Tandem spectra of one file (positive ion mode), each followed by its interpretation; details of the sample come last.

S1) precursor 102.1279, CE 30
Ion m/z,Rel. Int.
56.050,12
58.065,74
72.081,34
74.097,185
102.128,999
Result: C6H16N+; most likely C6H15N as [M+H]+. No structure assigned. Likely class: Organonitrogen compounds. tR 0.6 min.
Annotated peaks: 58.065 C3H8N+ (C3H8 lost); 72.081 C4H10N+ (C2H6 lost); 74.097 C4H12N+ (C2H4 lost); 102.128 C6H16N+ precursor
Candidates for C6H15N [M+H]+, with the chance of each: 0.45 Triethylamine, CCN(CC)CC; 0.55 none of these

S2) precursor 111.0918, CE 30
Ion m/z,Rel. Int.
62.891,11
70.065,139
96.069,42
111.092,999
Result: Composition C6H11N2+; not identified further. tR 0.6 min.
Annotated peaks: 70.065 C4H8N+ (C2H3N lost); 111.092 C6H11N2+ precursor

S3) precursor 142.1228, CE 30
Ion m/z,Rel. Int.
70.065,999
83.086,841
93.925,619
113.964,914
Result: Composition C8H16NO+; not identified further. tR 0.6 min.
Annotated peaks: 70.065 C4H8N+ (C4H8O lost); 83.086 C6H11+ (C2H5NO lost)

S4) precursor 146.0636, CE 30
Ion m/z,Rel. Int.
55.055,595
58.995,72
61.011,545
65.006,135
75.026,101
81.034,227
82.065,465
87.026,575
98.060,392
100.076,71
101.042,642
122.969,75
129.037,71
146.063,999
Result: Composition C6H12NOS+; not identified further. Likely class: Sulfoxides. tR 0.6 min.
Annotated peaks: 55.055 C4H7+ (C2H5NOS lost); 58.995 C2H3S+ (C4H9NO lost); 61.011 C2H5S+ (C4H7NO lost); 65.006 CH5OS+ (C5H7N lost); 75.026 C3H7S+ (C3H5NO lost); 81.034 C5H5O+ (CH7NS lost); 82.065 C5H8N+ (CH4OS lost); 87.026 C4H7S+ (C2H5NO lost); 98.060 C5H8NO+ (CH4S lost); 100.076 C5H10NO+ (CH2S lost); 101.042 C5H9S+ (CH3NO lost); 129.037 C6H9OS+ (NH3 lost); 146.063 C6H12NOS+ precursor

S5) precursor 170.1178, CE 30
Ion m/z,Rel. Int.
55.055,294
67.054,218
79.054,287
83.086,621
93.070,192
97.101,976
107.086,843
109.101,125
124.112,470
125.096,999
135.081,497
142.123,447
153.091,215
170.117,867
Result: Composition C9H16NO2+; not identified further. tR 0.6 min.
Annotated peaks: 55.055 C4H7+; 67.054 C5H7+; 79.054 C6H7+ (C3H9NO2 lost); 83.086 C6H11+ (C3H5NO2 lost); 93.070 C7H9+ (C2H7NO2 lost); 97.101 C7H13+ (C2H3NO2 lost); 107.086 C8H11+ (CH5NO2 lost); 109.101 C8H13+ (CH3NO2 lost); 124.112 C8H14N+ (CH2O2 lost); 125.096 C8H13O+ (CH3NO lost); 135.081 C9H11O+ (H2O + NH3 lost); 142.123 C8H16NO+ (CO lost); 153.091 C9H13O2+ (NH3 lost); 170.117 C9H16NO2+ precursor

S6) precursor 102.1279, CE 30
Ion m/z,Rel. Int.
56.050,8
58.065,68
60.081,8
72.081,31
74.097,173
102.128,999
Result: C6H16N+; most likely C6H15N as [M+H]+. No structure assigned. Likely class: Organonitrogen compounds. tR 0.7 min.
Annotated peaks: 58.065 C3H8N+ (C3H8 lost); 60.081 C3H10N+ (C3H6 lost); 72.081 C4H10N+ (C2H6 lost); 74.097 C4H12N+ (C2H4 lost); 102.128 C6H16N+ precursor
Candidates for C6H15N [M+H]+, with the chance of each: 0.45 Triethylamine, CCN(CC)CC; 0.55 none of these

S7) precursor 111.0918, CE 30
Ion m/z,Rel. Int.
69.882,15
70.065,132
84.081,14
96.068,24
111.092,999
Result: Composition C6H11N2+; not identified further. tR 0.7 min.
Annotated peaks: 70.065 C4H8N+ (C2H3N lost); 84.081 C5H10N+ (HCN lost); 111.092 C6H11N2+ precursor

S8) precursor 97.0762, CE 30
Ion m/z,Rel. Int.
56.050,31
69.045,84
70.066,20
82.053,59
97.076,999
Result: Composition C5H9N2+; not identified further. tR 0.7 min.
Annotated peaks: 56.050 C3H6N+ (C2H3N lost); 69.045 C3H5N2+ (C2H4 lost); 70.066 C4H8N+ (HCN lost); 97.076 C5H9N2+ precursor

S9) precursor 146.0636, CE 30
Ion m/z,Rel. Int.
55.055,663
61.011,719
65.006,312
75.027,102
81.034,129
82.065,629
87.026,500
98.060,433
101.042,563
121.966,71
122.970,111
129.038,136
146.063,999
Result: Composition C6H12NOS+; not identified further. Likely class: Sulfoxides. tR 0.7 min.
Annotated peaks: 55.055 C4H7+ (C2H5NOS lost); 61.011 C2H5S+ (C4H7NO lost); 65.006 CH5OS+ (C5H7N lost); 75.027 C3H7S+ (C3H5NO lost); 81.034 C5H5O+ (CH7NS lost); 82.065 C5H8N+ (CH4OS lost); 87.026 C4H7S+ (C2H5NO lost); 98.060 C5H8NO+ (CH4S lost); 101.042 C5H9S+ (CH3NO lost); 129.038 C6H9OS+ (NH3 lost); 146.063 C6H12NOS+ precursor

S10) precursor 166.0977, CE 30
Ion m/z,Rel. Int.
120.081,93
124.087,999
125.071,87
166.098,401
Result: C8H12N3O+; most likely C8H11N3O as [M+H]+. No structure assigned. tR 0.7 min.
Annotated peaks: 124.087 C6H10N3+ (C2H2O lost); 125.071 C6H9N2O+ (C2H3N lost); 166.098 C8H12N3O+ precursor

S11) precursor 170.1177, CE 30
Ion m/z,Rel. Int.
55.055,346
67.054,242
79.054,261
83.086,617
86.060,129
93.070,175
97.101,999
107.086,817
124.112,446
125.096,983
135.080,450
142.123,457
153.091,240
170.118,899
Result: Composition C9H16NO2+; not identified further. tR 0.7 min.
Annotated peaks: 55.055 C4H7+; 67.054 C5H7+; 79.054 C6H7+ (C3H9NO2 lost); 83.086 C6H11+ (C3H5NO2 lost); 86.060 C4H8NO+ (C5H8O lost); 93.070 C7H9+ (C2H7NO2 lost); 97.101 C7H13+ (C2H3NO2 lost); 107.086 C8H11+ (CH5NO2 lost); 124.112 C8H14N+ (CH2O2 lost); 125.096 C8H13O+ (CH3NO lost); 135.080 C9H11O+ (H2O + NH3 lost); 142.123 C8H16NO+ (CO lost); 153.091 C9H13O2+ (NH3 lost); 170.118 C9H16NO2+ precursor

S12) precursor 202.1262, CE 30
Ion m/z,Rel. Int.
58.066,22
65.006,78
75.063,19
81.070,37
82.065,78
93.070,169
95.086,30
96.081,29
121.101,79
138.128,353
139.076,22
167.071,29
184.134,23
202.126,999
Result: [M+H]+ of C10H19NOS: 9-methanesulfinylnonanenitrile, C[S+]([O-])CCCCCCCCC#N, or an isomer much like it. Likely class: Sulfoxides. tR 0.7 min.
Annotated peaks: 58.066 C3H8N+; 65.006 CH5OS+; 81.070 C6H9+; 82.065 C5H8N+; 93.070 C7H9+; 95.086 C7H11+; 96.081 C6H10N+; 121.101 C9H13+ (CH7NOS lost); 138.128 C9H16N+ (CH4OS lost); 202.126 C10H20NOS+ precursor
Candidates for C10H19NOS [M+H]+, with the chance of each: 0.46 9-methanesulfinylnonanenitrile, C[S+]([O-])CCCCCCCCC#N; 0.54 none of these

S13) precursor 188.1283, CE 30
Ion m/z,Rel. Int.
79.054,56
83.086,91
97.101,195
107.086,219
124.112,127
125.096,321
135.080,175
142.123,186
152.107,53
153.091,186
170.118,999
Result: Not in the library, but it fragments like Azelaic acid (O=C(O)CCCCCCCC(=O)O) offset by -0.9840 = +HN -O. Likely C9H17NO3, observed as [M+H]+. Suggests O replaced by NH (such as acid to amide). The scaffold is a hypothesis. tR 0.7 min.
Annotated peaks: 79.054 C6H7+; 83.086 C6H11+; 97.101 C7H13+ (C2H5NO3 lost); 107.086 C8H11+ (CH7NO3 lost); 124.112 C8H14N+ (CH2O2 + H2O lost); 125.096 C8H13O+ (CH5NO2 lost); 135.080 C9H11O+ (2 H2O + NH3 lost); 142.123 C8H16NO+ (CH2O2 lost); 152.107 C9H14NO+ (2 H2O lost); 153.091 C9H13O2+ (H2O + NH3 lost); 170.118 C9H16NO2+ (H2O lost)

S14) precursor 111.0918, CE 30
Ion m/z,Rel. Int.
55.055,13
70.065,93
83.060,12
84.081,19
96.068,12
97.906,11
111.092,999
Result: Composition C6H11N2+; not identified further. tR 0.7 min.
Annotated peaks: 55.055 C4H7+ (C2H4N2 lost); 70.065 C4H8N+ (C2H3N lost); 83.060 C4H7N2+ (C2H4 lost); 84.081 C5H10N+ (HCN lost); 111.092 C6H11N2+ precursor

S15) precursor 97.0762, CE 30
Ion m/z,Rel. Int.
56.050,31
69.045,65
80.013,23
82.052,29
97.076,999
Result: Composition C5H9N2+; not identified further. tR 0.7 min.
Annotated peaks: 56.050 C3H6N+ (C2H3N lost); 69.045 C3H5N2+ (C2H4 lost); 97.076 C5H9N2+ precursor

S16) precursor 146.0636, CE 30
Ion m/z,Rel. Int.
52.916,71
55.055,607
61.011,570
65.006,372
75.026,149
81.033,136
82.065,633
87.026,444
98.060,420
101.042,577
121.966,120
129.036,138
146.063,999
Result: Composition C6H12NOS+; not identified further. Likely class: Sulfoxides. tR 0.7 min.
Annotated peaks: 55.055 C4H7+ (C2H5NOS lost); 61.011 C2H5S+ (C4H7NO lost); 65.006 CH5OS+ (C5H7N lost); 75.026 C3H7S+ (C3H5NO lost); 81.033 C5H5O+ (CH7NS lost); 82.065 C5H8N+ (CH4OS lost); 87.026 C4H7S+ (C2H5NO lost); 98.060 C5H8NO+ (CH4S lost); 101.042 C5H9S+ (CH3NO lost); 129.036 C6H9OS+ (NH3 lost); 146.063 C6H12NOS+ precursor

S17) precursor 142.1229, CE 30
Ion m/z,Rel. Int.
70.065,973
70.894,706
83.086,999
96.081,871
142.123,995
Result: Composition C8H16NO+; not identified further. tR 0.7 min.
Annotated peaks: 70.065 C4H8N+ (C4H8O lost); 83.086 C6H11+ (C2H5NO lost); 96.081 C6H10N+ (C2H6O lost); 142.123 C8H16NO+ precursor

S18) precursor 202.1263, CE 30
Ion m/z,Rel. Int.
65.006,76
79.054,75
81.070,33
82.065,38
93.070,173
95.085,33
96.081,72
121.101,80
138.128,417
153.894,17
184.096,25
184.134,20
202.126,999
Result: C10H19NOS, seen as [M+H]+. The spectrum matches 9-methanesulfinylnonanenitrile, CS(=O)CCCCCCCCC#N (MSI level 2). Belongs to Organosulfur compounds > Sulfoxides. tR 0.7 min.
Annotated peaks: 79.054 C6H7+; 81.070 C6H9+; 82.065 C5H8N+ (piece *CCCCC#N); 93.070 C7H9+; 95.085 C7H11+; 96.081 C6H10N+ (piece *CCCCCC#N); 121.101 C9H13+ (CH7NOS lost); 138.128 C9H16N+ (piece *CCCCCCCCC#N); 202.126 C10H20NOS+ precursor

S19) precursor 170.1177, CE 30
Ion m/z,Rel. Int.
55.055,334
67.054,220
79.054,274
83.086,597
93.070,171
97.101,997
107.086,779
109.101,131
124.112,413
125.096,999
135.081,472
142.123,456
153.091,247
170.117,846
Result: Composition C9H16NO2+; not identified further. tR 0.7 min.
Annotated peaks: 55.055 C4H7+; 67.054 C5H7+; 79.054 C6H7+ (C3H9NO2 lost); 83.086 C6H11+ (C3H5NO2 lost); 93.070 C7H9+ (C2H7NO2 lost); 97.101 C7H13+ (C2H3NO2 lost); 107.086 C8H11+ (CH5NO2 lost); 109.101 C8H13+ (CH3NO2 lost); 124.112 C8H14N+ (CH2O2 lost); 125.096 C8H13O+ (CH3NO lost); 135.081 C9H11O+ (H2O + NH3 lost); 142.123 C8H16NO+ (CO lost); 153.091 C9H13O2+ (NH3 lost); 170.117 C9H16NO2+ precursor

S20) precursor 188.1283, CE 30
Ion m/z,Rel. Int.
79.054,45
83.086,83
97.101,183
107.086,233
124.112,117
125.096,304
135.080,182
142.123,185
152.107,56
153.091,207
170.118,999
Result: C9H18NO3+; most likely C9H17NO3 as [M+H]+. No structure assigned. Likely class: Fatty Acyls. tR 0.8 min.
Annotated peaks: 79.054 C6H7+; 83.086 C6H11+; 97.101 C7H13+ (C2H5NO3 lost); 107.086 C8H11+ (CH7NO3 lost); 124.112 C8H14N+ (CH2O2 + H2O lost); 125.096 C8H13O+ (CH5NO2 lost); 135.080 C9H11O+ (2 H2O + NH3 lost); 142.123 C8H16NO+ (CH2O2 lost); 152.107 C9H14NO+ (2 H2O lost); 153.091 C9H13O2+ (H2O + NH3 lost); 170.118 C9H16NO2+ (H2O lost)
Candidates for C9H17NO3 [M+H]+, with the chance of each: 0.35 9-amino-9-oxononanoic acid, NC(=O)CCCCCCCC(=O)O; 0.07 8-amino-7-oxononanoic acid, CC(N)C(=O)CCCCCC(=O)O; 0.05 8-amino-2-methyl-8-oxooctanoic acid, CC(CCCCCC(N)=O)C(=O)O; 0.53 none of these

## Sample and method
Organism: Arabidopsis thaliana
Instrument: Thermo Q Exactive HF hybrid Orbitrap
Sample: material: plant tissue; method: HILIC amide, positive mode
Data set: Arabidopsis Nit1 knockout metabolomics
Accession: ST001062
